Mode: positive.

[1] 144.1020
strong (>30%): 98.0971 [C6H12N+ loss of CH2O2] 144.1022 [C7H14NO2+ precursor]
medium (5-30%): 70.0659 [C4H8N+ loss of C3H6O2] 84.0815 [C5H10N+ loss of C2H4O2] 86.0971 [C5H12N+ loss of C2H2O2] 99.1003
What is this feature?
The ion is C7H14NO2+. (p = 1.00). Retention 0.7 min.

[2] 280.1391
strong (>30%): 216.1235 [C10H18NO4+ loss of CH2O2 + H2O] 244.1185 [C11H18NO5+ loss of 2 H2O] 262.1290 [C11H20NO6+ loss of H2O]
medium (5-30%): 72.0816 [C4H10N+] 84.0815 [C5H10N+] 97.0290 [C5H5O2+] 102.0920 [C5H12NO+] 107.0496 114.0918 [C6H12NO+] 118.0867 [C5H12NO2+] 127.0396 130.0866 [C6H12NO2+] 196.0972 [C10H14NO3+ loss of CH8O4] 198.1126 [C10H16NO3+ loss of CH6O4] 217.1265 234.1343 [C10H20NO5+ loss of CH2O2] 263.1325 280.1397 [C11H22NO7+ precursor]
weak (<5%): 85.0290 [C4H5O2+] 87.0321 150.0915 [C9H12NO+] 161.0685
Best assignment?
Level 3: related to the [M+H]+ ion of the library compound, CC(C)(C)C(N)C(=O)OCC(=O)C(O)C(O)C(O)CO, with -CH2 (-14.0157 Da). Formula C11H21NO7, [M+H]+. Treat the relationship as a lead only. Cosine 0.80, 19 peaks. Retention 0.7 min.

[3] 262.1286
strong (>30%): 72.0816 [C4H10N+] 118.0867 [C5H12NO2+] 216.1234 [C10H18NO4+ loss of CH2O2] 244.1184 [C11H18NO5+ loss of H2O] 262.1291 [C11H20NO6+ precursor]
medium (5-30%): 69.0342 [C4H5O+] 84.0815 [C5H10N+] 85.0292 [C4H5O2+] 87.0321 97.0291 [C5H5O2+] 102.0921 [C5H12NO+] 107.0496 [C7H7O+] 110.0718 112.0398 [C5H6NO2+] 114.0917 [C6H12NO+] 127.0394 [C6H7O3+] 130.0866 [C6H12NO2+] 143.0580 150.0917 [C9H12NO+] 154.0865 [C8H12NO2+] 156.0771 161.0687 172.0970 [C8H14NO3+ loss of C3H6O3] 196.0972 [C10H14NO3+ loss of CH6O3] 198.1127 [C10H16NO3+ loss of CH2O2 + H2O] 217.1266 234.1339 [C10H20NO5+ loss of CO] 245.1212
What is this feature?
The ion is C11H20NO6+. Likely class: Carboxylic acids and derivatives. (p = 1.00). Retention 0.7 min.
Structure candidates for C11H21NO7 [M+H-H2O]+, most likely first: 15% N-(1-Deoxy-1-fructosyl)valine, CC(C)C(NCC1(O)OC(CO)C(O)C1O)C(=O)O | 10% CC(C)C(NCC(=O)C(O)C(O)C(O)CO)C(=O)O | 4% N-(1-deoxy-fructopyranos-1-yl)-valine betaine, CC(C)C(NCC1(O)OCC(O)C(O)C1O)C(=O)O | 71% none of these

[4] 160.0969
strong (>30%): 57.0456 86.0607 [C4H8NO+ loss of C3H6O2] 87.0447 [C4H7O2+ loss of C3H7NO] 96.0814 [C6H10N+ loss of CH2O2 + H2O] 104.0712 [C4H10NO2+ loss of C3H4O] 114.0918 [C6H12NO+ loss of CH2O2] 160.0968 [C7H14NO3+ precursor]
medium (5-30%): 55.0551 [C4H7+] 60.0817 [C3H10N+] 69.0343 [C4H5O+ loss of C3H9NO2] 69.0706 [C5H9+ loss of C2H5NO3] 70.0659 [C4H8N+ loss of C3H6O3] 74.0608 [C3H8NO+ loss of C4H6O2] 74.0720 88.0481 97.0845 100.0763 [C5H10NO+ loss of C2H4O2] 101.0603 [C5H9O2+ loss of C2H5NO] 115.0949 125.0713 142.0868 [C7H12NO2+ loss of H2O]
weak (<5%): 83.0498 [C5H7O+ loss of C2H7NO2] 114.0553 [C5H8NO2+ loss of C2H6O] 142.0979
What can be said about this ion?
The ion is C7H14NO3+. (p = 1.00). Retention 0.7 min.

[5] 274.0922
strong (>30%): 84.0451 [C4H6NO+] 97.0290 [C5H5O2+] 130.0503 [C5H8NO3+] 238.0714 [C11H12NO5+ loss of 2 H2O]
medium (5-30%): 70.0659 [C4H8N+] 81.0342 [C5H5O+] 98.0323 109.0289 [C6H5O2+] 114.0554 [C5H8NO2+] 127.0394 [C6H7O3+] 131.0537 142.0502 [C6H8NO3+] 154.0502 [C7H8NO3+] 164.0708 [C9H10NO2+] 192.0658 [C10H10NO3+ loss of CH6O4] 226.0715 [C10H12NO5+ loss of CH4O2] 239.0750 256.0822 [C11H14NO6+ loss of H2O] 256.1296 274.0927 [C11H16NO7+ precursor]
weak (<5%): 126.0556 [C6H8NO2+] 210.0769 [C10H12NO4+ loss of CH2O2 + H2O]
Identity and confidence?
The ion is C11H16NO7+. Likely class: Carboxylic acids and derivatives. (p = 0.99). Retention 0.7 min.
Structure candidates for C11H17NO8 [M+H-H2O]+, most likely first: 12% N-Fructosyl pyroglutamate, O=C(O)C1CCC(=O)N1CC1(O)OC(CO)C(O)C1O | 7% O=C(O)C1CCC(=O)N1CC1(O)OCC(O)C(O)C1O | 4% O=C(CN1C(=O)CCC1C(=O)O)C(O)C(O)C(O)CO | 77% none of these

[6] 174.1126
strong (>30%): 86.0607 [C4H8NO+ loss of C4H8O2] 87.0447 [C4H7O2+ loss of C4H9NO] 88.0763 [C4H10NO+ loss of C4H6O2] 110.0969 [C7H12N+ loss of CH2O2 + H2O] 138.0915 [C8H12NO+ loss of 2 H2O] 156.1021 [C8H14NO2+ loss of H2O] 174.1127 [C8H16NO3+ precursor]
medium (5-30%): 70.0659 [C4H8N+] 84.0450 88.0480 114.0554 128.1073 139.0950 157.1057
weak (<5%): 69.0342 [C4H5O+]
Annotation?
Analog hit: a known compound | CC(CO)NCCCC(=O)O | [M+H]+ | delta +12.0000 | +C. Formula C8H15NO3, [M+H]+. The formula is firmer than the structure. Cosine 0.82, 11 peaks. Retention 0.7 min.

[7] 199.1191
strong (>30%): 70.0659 [C4H8N+] 154.0862 181.1090 [C8H13N4O+ loss of H2O] 182.0945 199.1192 [C8H15N4O2+ precursor]
medium (5-30%): 71.0498 [C4H7O+] 82.0658 [C5H8N+] 84.0451 [C4H6NO+] 84.0813 [C5H10N+] 108.0810 [C7H10N+ loss of CH5N3O2] 110.0604 [C6H8NO+ loss of C2H7N3O] 112.0510 [C4H6N3O+ loss of C4H9NO] 112.0764 [C6H10NO+ loss of C2H5N3O] 113.0710 [C5H9N2O+ loss of C3H6N2O] 126.0918 [C7H12NO+ loss of CH3N3O] 129.0785 [C4H9N4O+ loss of C4H6O] 136.0758 138.1022 [C7H12N3+ loss of CH3NO2] 140.0340 140.0707 [C7H10NO2+ loss of CH5N3] 140.1072 154.0503 154.0979 [C7H12N3O+ loss of CH3NO] 156.0656 164.0712 182.0454 182.0808 182.1179 [C8H14N4O+•]
What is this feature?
The ion is C8H15N4O2+. (p = 0.96). Retention 0.7 min.

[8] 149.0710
strong (>30%): 108.0449 [C6H6NO+ loss of C2H3N] 126.0554
medium (5-30%): 109.0482 127.0588 149.0715 [C8H9N2O+ precursor]
weak (<5%): 104.0535
Which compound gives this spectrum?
The ion is C8H9N2O+. (p = 0.96). Retention 0.7 min.

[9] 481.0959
strong (>30%): 481.0963 [C16H26KO14+ precursor]
medium (5-30%): 123.0446 [C7H7O2+]
weak (<5%): 70.0658 85.0290 [C4H5O2+] 241.1552
What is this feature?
Ion C16H26KO14+, likely [M+K]+ of C16H26O14; structure open. This ion alone may not settle the call. (p = 0.91). Retention 0.7 min.

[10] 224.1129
strong (>30%): 74.0608 [C3H8NO+] 86.0607 [C4H8NO+] 188.0922 [C8H14NO4+ loss of 2 H2O] 206.1027 [C8H16NO5+ loss of H2O]
medium (5-30%): 56.0502 62.0609 [C2H8NO+] 69.0341 [C4H5O+] 87.0447 97.0290 [C5H5O2+] 98.0605 [C5H8NO+] 124.0400 126.0555 [C6H8NO2+ loss of C2H10O4] 128.0708 [C6H10NO2+ loss of C2H8O4] 138.0553 139.0868 158.0814 [C7H12NO3+ loss of CH6O3] 170.0817 [C8H12NO3+ loss of 3 H2O] 178.0864 189.0951 207.0776 207.1054 224.1109
weak (<5%): 72.0449 [C3H6NO+] 85.0293 [C4H5O2+] 96.0446 103.0390 [C4H7O3+] 121.0762 161.0594
Identity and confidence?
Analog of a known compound (CC(NC(C=O)C(O)C(O)C(O)CO)C(O)O); mass difference -30.0106, -CH2O. Formula C8H17NO6, [M+H]+. Treat the relationship as a lead only. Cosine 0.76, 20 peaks. Retention 0.7 min.

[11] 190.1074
strong (>30%): 87.0447 [C4H7O2+] 112.0762 [C6H10NO+ loss of C2H6O3] 126.0918 [C7H12NO+ loss of CH2O2 + H2O] 130.0866 [C6H12NO2+ loss of C2H4O2] 144.1019 [C7H14NO2+ loss of CH2O2] 190.1073 [C8H16NO4+ precursor]
medium (5-30%): 60.0816 [C3H10N+] 70.0659 [C4H8N+] 71.0499 [C4H7O+] 84.0451 [C4H6NO+] 84.0814 [C5H10N+] 85.0291 [C4H5O2+] 85.0654 [C5H9O+] 85.0847 86.0608 [C4H8NO+] 98.0606 [C5H8NO+ loss of C3H8O3] 104.0711 [C4H10NO2+ loss of C4H6O2] 113.0794 114.0918 [C6H12NO+ loss of C2H4O3] 116.0710 [C5H10NO2+ loss of C3H6O2] 127.0952 128.0710 [C6H10NO2+ loss of C2H6O2] 130.0504 [C5H8NO3+ loss of C3H8O] 131.0539 131.0900 144.1131 154.0863 [C8H12NO2+ loss of 2 H2O] 172.0971 [C8H14NO3+ loss of H2O]
What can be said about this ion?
The ion is C8H16NO4+. (p = 1.00). Retention 0.7 min.

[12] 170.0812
strong (>30%): 134.0604 [C8H8NO+ loss of 2 H2O] 152.0709 [C8H10NO2+ loss of H2O]
medium (5-30%): 84.0815 [C5H10N+ loss of C3H2O3] 130.0867 153.0746 170.0815 [C8H12NO3+ precursor]
weak (<5%): 84.0451 [C4H6NO+ loss of C4H6O2] 124.0762 [C7H10NO+ loss of CH2O2] 135.0641
Best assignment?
The ion is C8H12NO3+. (p = 1.00). Retention 0.8 min.

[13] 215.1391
strong (>30%): 72.0815 [C4H10N+] 215.1394 [C10H19N2O3+ precursor]
medium (5-30%): 70.0659 [C4H8N+] 73.0849 84.0814 [C5H10N+] 156.1022 [C8H14NO2+ loss of C2H5NO] 169.1339 [C9H17N2O+ loss of CH2O2] 198.1264
What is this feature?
Ion C10H19N2O3+, likely [M+H]+ of C10H18N2O3; structure open. (p = 0.94). Retention 0.8 min.

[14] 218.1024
strong (>30%): 126.0918 [C7H12NO+ loss of C2H4O4] 154.0866 [C8H12NO2+ loss of CH2O2 + H2O] 172.0972 [C8H14NO3+ loss of CH2O2] 200.1285 218.1037 [C9H16NO5+ precursor]
medium (5-30%): 70.0659 [C4H8N+] 71.0497 [C4H7O+] 72.0816 [C4H10N+] 84.0451 [C4H6NO+] 84.0815 [C5H10N+] 85.0289 [C4H5O2+] 86.0606 [C4H8NO+] 86.0971 [C5H12N+] 87.0445 [C4H7O2+] 87.0683 88.0764 [C4H10NO+] 98.0607 [C5H8NO+] 112.0762 [C6H10NO+] 114.0552 [C5H8NO2+] 130.0503 [C5H8NO3+ loss of C4H8O2] 130.0865 [C6H12NO2+ loss of C3H4O3] 149.0121 155.0898 158.0815 [C7H12NO3+ loss of C2H4O2] 174.1025 176.0920 [C7H14NO4+ loss of C2H2O] 182.0820 [C9H12NO3+ loss of 2 H2O] 200.0914
Best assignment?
Ion C9H16NO5+, likely [M+H]+ of C9H15NO5; structure open. Likely class: Carboxylic acids and derivatives. (p = 0.92). Retention 0.8 min.

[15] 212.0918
strong (>30%): 70.0659 [C4H8N+] 87.0447 [C4H7O2+] 98.0607 [C5H8NO+] 108.0449 [C6H6NO+] 126.0555 [C6H8NO2+ loss of C4H6O2] 194.0815 [C10H12NO3+ loss of H2O] 212.0918 [C10H14NO4+ precursor]
medium (5-30%): 69.0341 [C4H5O+] 81.0343 [C5H5O+] 84.0815 [C5H10N+] 86.0608 [C4H8NO+] 96.0449 [C5H6NO+] 97.0291 [C5H5O2+] 110.0602 [C6H8NO+] 111.0922 112.0763 [C6H10NO+] 123.0922 124.0394 [C6H6NO2+ loss of C4H8O2] 138.0911 [C8H12NO+ loss of C2H2O3] 150.0552 [C8H8NO2+ loss of C2H6O2] 152.0710 [C8H10NO2+ loss of C2H4O2] 166.0864 [C9H12NO2+ loss of CH2O2] 167.1175 168.0660 [C8H10NO3+ loss of C2H4O] 182.0808 195.0844 195.1250 196.1095
What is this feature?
The ion is C10H14NO4+. (p = 1.00). Retention 0.8 min.

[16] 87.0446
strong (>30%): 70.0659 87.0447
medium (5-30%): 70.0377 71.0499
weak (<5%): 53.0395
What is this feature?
Unassigned. Retention 0.8 min.

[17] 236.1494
strong (>30%): 86.0971 [C5H12N+] 218.1390 [C10H20NO4+ loss of H2O] 236.1497 [C10H22NO5+ precursor]
medium (5-30%): 58.0653 [C3H8N+] 72.0451 [C3H6NO+] 84.0815 [C5H10N+] 87.0448 [C4H7O2+] 97.0290 [C5H5O2+] 108.0443 [C6H6NO+] 108.0812 [C7H10N+] 126.0552 [C6H8NO2+] 129.0661 130.0503 191.0821 200.1288 [C10H18NO3+ loss of 2 H2O] 218.1058 219.1425
weak (<5%): 57.0701 [C4H9+] 84.0451 [C4H6NO+] 86.0607 [C4H8NO+] 107.0494 [C7H7O+] 151.0870 200.0923 219.0781
Best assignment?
Ion C10H22NO5+, likely [M+H]+ of C10H21NO5; structure open. (p = 0.98). Retention 0.8 min.

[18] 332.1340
strong (>30%): 108.0813 [C7H10N+] 152.0709 [C8H10NO2+] 332.1360 [C14H22NO8+ precursor]
medium (5-30%): 85.0290 [C4H5O2+] 109.0846 124.0761 [C7H10NO+] 134.0603 [C8H8NO+] 136.0760 [C8H10NO+] 153.0744 170.0815 [C8H12NO3+] 314.1239 [C14H20NO7+ loss of H2O]
weak (<5%): 69.0342 [C4H5O+] 315.1271
Annotation?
The ion is C14H22NO8+. Likely class: Pyridines and derivatives. (p = 1.00). Retention 0.8 min.

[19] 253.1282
strong (>30%): 73.0656 [C4H9O+] 85.0291 [C4H5O2+] 107.0497 [C7H7O+]
medium (5-30%): 61.0294 [C2H5O2+] 69.0343 [C4H5O+] 81.0341 [C5H5O+] 84.0452 84.0814 86.0325 87.0448 [C4H7O2+] 97.0290 [C5H5O2+] 106.0655 109.0291 [C6H5O2+] 127.0394 [C6H7O3+] 130.0503 130.0865 132.0448 145.0497 147.0766 147.1135 163.0603 [C6H11O5+ loss of C4H10O2] 168.0660 197.0560
weak (<5%): 91.0395 [C3H7O3+] 99.0444 [C5H7O2+]
Which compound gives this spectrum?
Ion C10H21O7+, likely [M+H]+ of C10H20O7; structure open. (p = 0.93). Retention 0.8 min.

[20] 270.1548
strong (>30%): 70.0659 73.0656 [C4H9O+] 85.0291 [C4H5O2+] 112.0874 127.0395 [C6H7O3+] 130.0980 139.0504 145.0498 [C6H9O4+]
medium (5-30%): 69.0345 [C4H5O+] 73.0290 [C3H5O2+] 81.0344 [C5H5O+] 84.0815 87.0446 [C4H7O2+] 91.0394 [C3H7O3+] 97.0291 [C5H5O2+] 98.0969 107.0497 [C7H7O+] 108.0449 109.0291 [C6H5O2+] 109.0766 128.0713 128.1075 140.0343 163.0607 180.0636 235.1075 252.1232 253.1219
What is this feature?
The ion is C10H24NO7+. (p = 0.98). Retention 0.8 min.

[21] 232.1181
strong (>30%): 86.0971 [C5H12N+] 87.0447 [C4H7O2+] 214.1081 [C10H16NO4+ loss of H2O] 232.1192 [C10H18NO5+ precursor]
medium (5-30%): 69.0343 [C4H5O+] 70.0659 [C4H8N+] 72.0816 [C4H10N+] 84.0450 [C4H6NO+] 84.0814 [C5H10N+] 86.0607 [C4H8NO+] 88.0764 [C4H10NO+] 97.0290 [C5H5O2+] 98.0607 [C5H8NO+] 100.0762 [C5H10NO+] 104.0712 [C4H10NO2+] 112.0762 [C6H10NO+] 126.0917 [C7H12NO+] 128.0710 [C6H10NO2+] 130.0503 [C5H8NO3+] 146.0715 154.0862 [C8H12NO2+ loss of C2H6O3] 168.1022 [C9H14NO2+ loss of CH2O2 + H2O] 172.0972 [C8H14NO3+ loss of C2H4O2] 186.1131 [C9H16NO3+ loss of CH2O2] 196.0979 [C10H14NO3+ loss of 2 H2O] 214.1433 215.1094 216.0873 [C9H14NO5+ loss of CH4]
Identity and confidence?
The ion is C10H18NO5+. (p = 1.00). Retention 0.8 min.

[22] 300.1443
strong (>30%): 121.0652 [C8H9O+] 282.1341 [C14H20NO5+ loss of H2O]
medium (5-30%): 122.0685 150.0917 [C9H12NO+] 162.0764 [C6H12NO4+] 283.1375 300.1441 [C14H22NO6+ precursor]
weak (<5%): 93.0705 [C7H9+]
Annotation?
The ion is C14H22NO6+. (p = 1.00). Retention 0.8 min.

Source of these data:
Source: Cyrtopodium glutiniferum
Instrument: Q Exactive Plus
Preparation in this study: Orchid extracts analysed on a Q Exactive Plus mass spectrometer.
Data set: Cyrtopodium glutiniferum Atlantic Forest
